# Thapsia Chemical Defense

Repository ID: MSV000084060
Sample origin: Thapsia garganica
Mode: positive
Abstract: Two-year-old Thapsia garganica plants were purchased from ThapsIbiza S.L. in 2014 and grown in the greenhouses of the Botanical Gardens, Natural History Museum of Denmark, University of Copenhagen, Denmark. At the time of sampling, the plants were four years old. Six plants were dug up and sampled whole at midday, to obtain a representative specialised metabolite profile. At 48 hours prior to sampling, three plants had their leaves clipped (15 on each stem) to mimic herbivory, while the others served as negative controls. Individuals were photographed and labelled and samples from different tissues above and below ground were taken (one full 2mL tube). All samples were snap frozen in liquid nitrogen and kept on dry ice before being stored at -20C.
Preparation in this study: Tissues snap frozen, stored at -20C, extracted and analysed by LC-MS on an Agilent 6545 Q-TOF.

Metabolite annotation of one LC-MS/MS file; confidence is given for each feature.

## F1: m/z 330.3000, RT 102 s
strong (>30%): 87.044 [C4H7O2+] 270.278 [C17H36NO+ (loss of C2H4O2)] 330.299 [precursor]
medium (5-30%): 43.017 [C2H3O+] 43.054 [C3H7+] 44.048 [C2H6N+] 57.070 [C4H9+] 88.075 [C4H10NO+] 218.995 244.263 [C15H34NO+ (loss of C4H6O2)] 256.262 [C16H34NO+ (loss of C3H6O2)]
weak (<5%): 60.045 [C2H6NO+] 71.085 [C5H11+] 87.090 97.102 [C7H13+] 229.133 257.125 288.284
Annotation?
Ion formula C19H40NO3+; adduct and structure open.
Possible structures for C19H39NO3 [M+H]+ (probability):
CCCCCCCCCCCCCN(CCO)CCOC(C)=O (in silico) 0.14
other 0.86

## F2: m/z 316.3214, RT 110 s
strong (>30%): 316.321 [precursor]
medium (5-30%): 88.075 [C4H10NO+] 106.086 [C4H12NO2+] 298.310 [C19H40NO+ (loss of H2O)]
weak (<5%): 43.054 44.049 57.069 [C4H9+] 70.065 [C4H8N+] 71.085 [C5H11+] 85.101 [C6H13+] 102.091 [C5H12NO+] 106.137 272.294 [C17H38NO+ (loss of C2H4O)]
Annotation?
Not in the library, but it fragments like Lauryldiethanolamine (CCCCCCCCCCCCN(CCO)CCO) offset by +42.0470 = +C3H6. Ion C19H42NO2+, neutral C19H41NO2. The link is tentative.

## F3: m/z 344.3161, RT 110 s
strong (>30%): 88.075 [C4H10NO+] 284.295 [C18H38NO+ (loss of C2H4O2)] 344.316 [precursor]
medium (5-30%): 57.069 [C4H9+] 74.060 [C3H8NO+] 134.081 [C5H12NO3+]
weak (<5%): 43.053 58.064 75.044 89.078 116.070 172.859 218.994 226.871 236.059 256.119 285.298 326.302
What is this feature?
Likely formula C20H41NO3 ([M+H]+, ion C20H42NO3+).

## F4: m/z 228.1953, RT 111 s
strong (>30%): 55.054 [C4H7+ (loss of C9H19NO2)] 67.053 [C5H7+ (loss of C8H19NO2)] 83.084 [C6H11+ (loss of C7H15NO2)] 95.085 [C7H11+ (loss of C6H15NO2)] 97.100 [C7H13+ (loss of C6H13NO2)] 111.080 [C7H11O+ (loss of C6H15NO)] 133.101 [C10H13+ (loss of C3H13NO2)] 175.148 [C13H19+ (loss of 2 H2O + NH3)] 193.155 211.169 [C13H23O2+ (loss of NH3)] 228.195 [precursor]
medium (5-30%): 56.057 81.068 93.068 97.064 [C6H9O+ (loss of C7H17NO)] 107.085 [C8H11+ (loss of C5H15NO2)] 109.064 [C7H9O+ (loss of C6H17NO)] 109.100 [C8H13+ (loss of C5H13NO2)]
Which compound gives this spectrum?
Ion formula C13H26NO2+; adduct and structure open. Likely class: Fatty Acyls.

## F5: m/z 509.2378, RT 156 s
strong (>30%): 83.049 [C5H7O+] 145.101 [C11H13+] 173.096 [C12H13O+] 261.112 [C15H17O4+]
medium (5-30%): 43.017 55.054 71.048 125.059 [C7H9O2+] 171.080 [C12H11O+] 187.111 [C13H15O+] 191.106 [C12H15O2+] 199.112 [C14H15O+] 215.107 [C14H15O2+] 217.122 [C14H17O2+] 233.117 [C14H17O3+] 235.132 [C14H19O3+] 243.101 [C15H15O3+] 279.122 [C15H19O5+]
Identity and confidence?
Formula C26H36O10, ion [M+H]+. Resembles Nortrilobolide (O=C(OC1CC2C(=C1C)C1OC(=O)C(C)(O)C1(O)C(OC(=O)CCC)CC2(C)OC(C)=O)C(C)=CC) but not peak for peak; possibly an isomer. (Carboxylic acids and derivatives)

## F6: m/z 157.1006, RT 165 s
strong (>30%): 141.070 [C11H9+ (loss of CH4)] 142.077 [C11H10+•]
medium (5-30%): 115.054 [C9H7+ (loss of C3H6)]
weak (<5%): 60.983 91.054 112.992 128.062 129.070 141.130 142.137 155.085 157.100 [precursor]
Identity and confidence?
Ion formula C12H13+; adduct and structure open.

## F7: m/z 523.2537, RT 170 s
strong (>30%): 83.049 [C5H7O+] 173.095 [C12H13O+] 243.100 [C15H15O3+] 261.111 [C15H17O4+] 279.122 [C15H19O5+] 343.154 [C20H23O5+ (loss of C7H16O5)]
medium (5-30%): 125.059 [C7H9O2+] 145.104 171.080 [C12H11O+] 187.111 [C13H15O+] 199.109 215.107 [C14H15O2+] 233.116 [C14H17O3+] 275.163 [C17H23O3+] 335.186 [C19H27O5+ (loss of C8H12O5)] 345.170 [C20H25O5+ (loss of C7H14O5)] 363.180 [C20H27O6+ (loss of C7H12O4)] 523.254 [precursor]
Annotation?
Likely formula C27H38O10 ([M+H]+, ion C27H39O10+).
Possible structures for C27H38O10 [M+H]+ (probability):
Trilobolide, CC=C(C)C(=O)OC1CC2C(=C1C)C1OC(=O)C(C)(O)C1(O)C(OC(=O)C(C)CC)CC2(C)OC(C)=O 0.26
other 0.74

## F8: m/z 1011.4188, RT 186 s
strong (>30%): 181.083 [C8H14NaO3+] 417.153 517.204
medium (5-30%): 83.049 [C5H7O+] 159.103 182.084 227.089 [C9H16NaO5+] 233.118 [C14H17O3+] 291.122 [C16H19O5+]
weak (<5%): 55.052 181.150 182.102 279.116 311.044 417.371 517.314 538.153 995.216
What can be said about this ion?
Ion formula C50H68NaO20+; adduct and structure open. Likely class: Benzodioxoles.

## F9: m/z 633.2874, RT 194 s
strong (>30%): 369.131 [C19H22NaO6+] 513.245 573.266 [C29H42NaO10+ (loss of C2H4O2)] 633.287 [precursor]
medium (5-30%): 67.054 [C5H7+] 199.072 [C11H12NaO2+] 215.104 [C12H16NaO2+] 231.099 237.089 238.092 255.101 [C16H15O3+] 281.113 [C16H18NaO3+] 337.178 341.137 387.137 429.156 514.246 615.425
Identity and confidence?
Likely formula C31H46O12 ([M+Na]+, ion C31H46NaO12+). Likely class: Carboxylic acids and derivatives.

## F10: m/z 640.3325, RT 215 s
strong (>30%): 83.049 [C5H7O+] 99.079 [C6H11O+] 143.085 [C11H11+] 161.095 [C11H13O+] 189.090 [C12H13O2+] 199.076 [C13H11O2+] 205.085 [C12H13O3+] 213.090 [C14H13O2+] 215.107 [C14H15O2+] 217.086 [C13H13O3+] 231.101 [C14H15O3+] 259.096 [C15H15O4+] 277.106 [C15H17O5+] 347.148 [C19H23O6+] 349.164 [C19H25O6+] 463.233 [C25H35O8+ (loss of C7H15NO4)]
medium (5-30%): 71.085 [C5H11+] 365.159 [C19H25O7+]
Best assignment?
Likely formula C32H46O12 ([M+NH4]+, ion C32H50NO12+). Likely class: Carboxylic acids and derivatives.
Possible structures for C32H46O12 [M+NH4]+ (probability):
thapsigargicin, CC=C(C)C(=O)OC1C(C)=C2C(C1OC(=O)CCCCC)C(C)(OC(C)=O)CC(OC(=O)CCC)C1(O)C2OC(=O)C1(C)O 0.43
CC=C(C)C(=O)OC1C(C)=C2C(C1OC(=O)CCCC)C(C)(OC(C)=O)CC(OC(=O)C(C)CC)C1(O)C2OC(=O)C1(C)O 0.07
other 0.50

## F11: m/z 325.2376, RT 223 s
strong (>30%): 57.069 [C4H9+] 67.053 [C5H7+] 69.069 [C5H9+] 81.069 [C6H9+] 83.085 [C6H11+] 93.070 [C7H9+] 95.085 [C7H11+] 107.085 [C8H11+] 109.100 [C8H13+] 121.100 [C9H13+] 123.117 [C9H15+] 135.116 [C10H15+ (loss of C9H18O4)] 149.132 [C11H17+ (loss of C8H16O4)] 205.195 [C15H25+ (loss of C4H8O4)] 325.237 [precursor]
medium (5-30%): 97.064 [C6H9O+] 125.095 [C8H13O+] 269.210 [C16H29O3+ (loss of C3H4O)]
What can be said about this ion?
Ion formula C19H33O4+; adduct and structure open.

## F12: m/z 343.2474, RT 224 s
strong (>30%): 57.032 [C3H5O+] 57.069 [C4H9+] 67.053 [C5H7+] 69.070 [C5H9+] 81.069 [C6H9+] 83.085 [C6H11+] 95.085 [C7H11+] 97.100 109.100 [C8H13+] 121.101 [C9H13+] 135.116 [C10H15+] 139.112 [C9H15O+] 149.132 [C11H17+ (loss of C8H18O5)] 205.195 223.205 269.210 [C16H29O3+ (loss of C3H6O2)] 325.238 343.248 [precursor]
What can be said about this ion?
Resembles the [M+H-H2O]+ spectrum of MG 16:1 (m/z 311.2581); the precursor differs by +O2. Ion formula C19H35O5+. Most simply two more oxygens, position undetermined. The formula is firmer than the structure.

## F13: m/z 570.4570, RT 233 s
strong (>30%): 89.059 [C4H9O2+] 133.084 [C6H13O3+] 177.112 [C8H17O4+] 371.227 [C16H35O9+ (loss of C13H29N)]
medium (5-30%): 45.033 [C2H5O+] 179.128 [C8H19O4+] 256.263 [C16H34NO+] 327.202 [C14H31O8+]
weak (<5%): 89.095 [C5H13O+] 133.145 133.156 176.044 184.063 370.756 371.444 372.362 372.923 570.456 [precursor]
Annotation?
Likely formula C29H60O9 ([M+NH4]+, ion C29H64NO9+). Likely class: Organooxygen compounds.
Possible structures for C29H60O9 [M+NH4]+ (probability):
CCCCCCCCCCCC(C)OCCOCCOCCOCCOCCOCCOCCOCCO 0.26
CCCCCCCCCCCCCOCCOCCOCCOCCOCCOCCOCCOCCO 0.14
CCCCCCCCCCC(CC)OCCOCCOCCOCCOCCOCCOCCOCCO (in silico) 0.04
CCCCCCC(CCCCCC)OCCOCCOCCOCCOCCOCCOCCOCCO (in silico) 0.03
other 0.53

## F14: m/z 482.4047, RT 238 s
strong (>30%): 283.175 [C12H27O7+ (loss of C13H29N)] 482.406 [precursor]
medium (5-30%): 45.033 [C2H5O+] 89.060 133.086 177.111 195.123 [C8H19O5+] 465.377 [C25H53O7+ (loss of NH3)]
weak (<5%): 283.239 283.331 284.180 370.052 415.219 427.001 466.376 479.926
What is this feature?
Likely formula C25H52O7 ([M+NH4]+, ion C25H56NO7+). Likely class: Organooxygen compounds.
Possible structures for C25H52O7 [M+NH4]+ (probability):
CCCCCCCCCCCCCOCCOCCOCCOCCOCCOCCO 0.20
CCCCCCCCCCCC(C)OCCOCCOCCOCCOCCOCCO (in silico) 0.10
other 0.70

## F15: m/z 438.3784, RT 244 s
strong (>30%): 45.033 [C2H5O+] 89.060
medium (5-30%): 97.064 [C6H9O+] 110.975 221.082 319.194
weak (<5%): 45.061 57.068 85.100 [C6H13+] 98.984 224.034 293.090 319.228 319.344 330.398 348.901
What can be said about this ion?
Likely formula C23H48O6 ([M+NH4]+, ion C23H52NO6+). Likely class: Organooxygen compounds.
Possible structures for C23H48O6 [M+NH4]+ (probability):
2-[2-[2-[2-(2-tridecoxyethoxy)ethoxy]ethoxy]ethoxy]ethanol, CCCCCCCCCCCCCOCCOCCOCCOCCOCCO 0.45
other 0.55

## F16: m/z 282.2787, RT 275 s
strong (>30%): 41.038 [C3H5+] 43.054 [C3H7+] 55.054 [C4H7+] 57.069 [C4H9+] 69.069 [C5H9+]
medium (5-30%): 57.032 [C3H5O+] 67.053 [C5H7+] 72.080 [C4H10N+] 77.038 [C6H5+] 81.068 [C6H9+] 83.049 [C5H7O+ (loss of C13H29N)] 83.084 95.086 [C7H11+ (loss of C11H25NO)] 100.073 100.112 [C6H14N+ (loss of C12H22O)] 105.070 [C8H9+ (loss of C10H27NO)] 107.084 [C8H11+ (loss of C10H25NO)] 111.079 [C7H11O+ (loss of C11H25N)]
What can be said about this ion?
Likely formula C18H35NO ([M+H]+, ion C18H36NO+).

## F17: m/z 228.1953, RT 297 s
strong (>30%): 67.054 [C5H7+ (loss of C8H19NO2)] 69.069 [C5H9+ (loss of C8H17NO2)] 83.086 [C6H11+ (loss of C7H15NO2)] 93.071 [C7H9+ (loss of C6H17NO2)] 95.086 [C7H11+ (loss of C6H15NO2)] 109.102 133.101 [C10H13+ (loss of C3H13NO2)] 149.133 [C11H17+ (loss of C2H9NO2)] 175.147 [C13H19+ (loss of 2 H2O + NH3)] 193.157 [C13H21O+ (loss of H2O + NH3)] 228.194 [precursor]
medium (5-30%): 71.085 [C5H11+ (loss of C8H15NO2)] 111.081 [C7H11O+ (loss of C6H15NO)] 119.084 [C9H11+ (loss of C4H15NO2)] 150.092 151.114 165.163 [C12H21+ (loss of CH5NO2)] 212.174
What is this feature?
Ion formula C13H26NO2+; adduct and structure open. Likely class: Fatty Acyls.

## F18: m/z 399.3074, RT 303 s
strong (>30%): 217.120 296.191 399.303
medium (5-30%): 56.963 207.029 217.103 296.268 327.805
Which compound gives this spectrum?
Unknown.

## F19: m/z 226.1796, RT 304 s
strong (>30%): 59.048 [C3H7O+ (loss of C10H17NO)] 67.054 [C5H7+ (loss of C8H17NO2)] 81.069 [C6H9+ (loss of C7H15NO2)] 86.061 95.086 [C7H11+ (loss of C6H13NO2)] 107.086 [C8H11+ (loss of C5H13NO2)] 109.102 [C8H13+ (loss of C5H11NO2)] 119.085 [C9H11+ (loss of C4H13NO2)] 121.102 123.119 149.133 [C11H17+ (loss of C2H7NO2)] 163.150 173.132 [C13H17+ (loss of 2 H2O + NH3)] 191.143 [C13H19O+ (loss of H2O + NH3)] 198.187 208.171 209.152 [C13H21O2+ (loss of NH3)] 226.181 [precursor]
Which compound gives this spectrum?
Ion formula C13H24NO2+; adduct and structure open.

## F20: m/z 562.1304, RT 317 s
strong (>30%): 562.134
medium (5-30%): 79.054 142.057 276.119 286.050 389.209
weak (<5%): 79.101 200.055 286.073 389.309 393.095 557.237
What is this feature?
Unknown.

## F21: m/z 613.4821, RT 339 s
strong (>30%): 67.054 [C5H7+] 69.070 [C5H9+] 79.054 [C6H7+] 81.069 [C6H9+] 83.085 [C6H11+] 93.069 [C7H9+] 95.086 [C7H11+] 107.086 [C8H11+] 119.086 [C9H11+] 121.101 [C9H13+] 123.117 [C9H15+] 133.100 [C10H13+] 135.116 [C10H15+] 145.100 [C11H13+] 147.115 [C11H15+] 159.116 [C12H15+] 161.133 [C12H17+] 173.133 [C13H17+]
Annotation?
Ion formula C39H65O5+; adduct and structure open. Likely class: Glycerolipids.

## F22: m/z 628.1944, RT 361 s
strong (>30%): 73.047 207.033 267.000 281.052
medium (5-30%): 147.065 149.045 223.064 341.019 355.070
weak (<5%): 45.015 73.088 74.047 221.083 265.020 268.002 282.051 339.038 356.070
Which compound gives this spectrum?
No confident match or formula.

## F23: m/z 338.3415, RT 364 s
strong (>30%): 338.342 [precursor]
medium (5-30%): 57.070 [C4H9+] 83.086 [C6H11+] 97.101 [C7H13+] 303.305 [C22H39+ (loss of H2O + NH3)] 321.316 [C22H41O+ (loss of NH3)]
weak (<5%): 95.086 [C7H11+] 100.076 [C5H10NO+] 111.116 [C8H15+] 123.117 [C9H15+] 128.107 [C7H14NO+] 137.132 [C10H17+] 139.111 [C9H15O+ (loss of C13H29N)] 149.132 [C11H17+ (loss of C11H27NO)] 163.149 [C12H19+ (loss of C10H25NO)] 167.143 [C11H19O+ (loss of C11H25N)] 226.215 [C14H28NO+ (loss of C8H16)] 282.280
Identity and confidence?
Lipid FA 22:1 amide (C22H43NO, [M+H]+), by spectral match. (fatty acid amide)

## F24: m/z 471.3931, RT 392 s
strong (>30%): 159.091 [C10H11N2+] 160.075 [C10H10NO+] 177.102 [C10H13N2O+] 453.384 [C30H49N2O+ (loss of H2O)] 471.394
medium (5-30%): 57.070 [C4H9+] 83.088 95.086 [C7H11+] 132.078 158.062 160.873 188.093 453.219
weak (<5%): 137.130 177.165 188.109 295.303 455.453
What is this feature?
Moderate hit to N-arachinoyl-5-hydroxytryptamide, CCCCCCCCCCCCCCCCCCCC(=O)NCCc1c[nH]c2ccc(O)cc12; C30H50N2O2 as [M+H]+. The formula is firmer than the structure. Chain, branch and double-bond positions are not determined.

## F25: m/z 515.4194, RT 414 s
strong (>30%): 148.076 [C9H10NO+] 158.059 [C10H8NO+] 394.366 [C25H48NO2+ (loss of C7H7NO)]
medium (5-30%): 71.086 [C5H11+] 109.101 [C8H13+] 130.062 133.085 136.074 [C8H10NO+] 193.096 [C10H13N2O2+] 217.176 352.356 [C23H46NO+ (loss of C9H9NO2)] 487.429
weak (<5%): 133.109 158.106 340.351 395.368 497.405 499.511
What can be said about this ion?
Likely formula C32H54N2O3 ([M+H]+, ion C32H55N2O3+).

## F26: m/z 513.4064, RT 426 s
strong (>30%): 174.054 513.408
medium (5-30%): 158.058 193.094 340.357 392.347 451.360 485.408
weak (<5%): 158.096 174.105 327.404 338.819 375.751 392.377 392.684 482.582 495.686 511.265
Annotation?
No annotation.

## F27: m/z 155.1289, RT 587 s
strong (>30%): 42.033 [C2H4N+ (loss of C5H11N3)]
medium (5-30%): 58.064 [C3H8N+ (loss of C4H7N3)]
weak (<5%): 54.032 56.050 [C3H6N+ (loss of C4H9N3)]
Annotation?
Likely formula C7H14N4 ([M+H]+, ion C7H15N4+).
